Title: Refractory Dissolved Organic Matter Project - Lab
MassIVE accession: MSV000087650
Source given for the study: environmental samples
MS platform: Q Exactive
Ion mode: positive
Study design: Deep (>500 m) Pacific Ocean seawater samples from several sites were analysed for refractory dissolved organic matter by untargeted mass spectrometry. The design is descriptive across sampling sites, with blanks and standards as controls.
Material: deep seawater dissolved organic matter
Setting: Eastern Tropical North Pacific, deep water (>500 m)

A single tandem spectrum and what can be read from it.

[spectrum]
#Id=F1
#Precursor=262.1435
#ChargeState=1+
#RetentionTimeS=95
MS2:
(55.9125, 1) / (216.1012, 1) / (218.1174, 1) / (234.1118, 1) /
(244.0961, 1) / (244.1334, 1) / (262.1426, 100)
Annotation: Composition C15H20NO3+; not identified further.
Annotated peaks: 216.1012 C13H14NO2+ (loss of C2H6O) | 218.1174 C13H16NO2+ (loss of C2H4O) | 234.1118 C13H16NO3+ (loss of C2H4) | 244.1334 C15H18NO2+ (loss of H2O) | 262.1426 C15H20NO3+ (precursor)
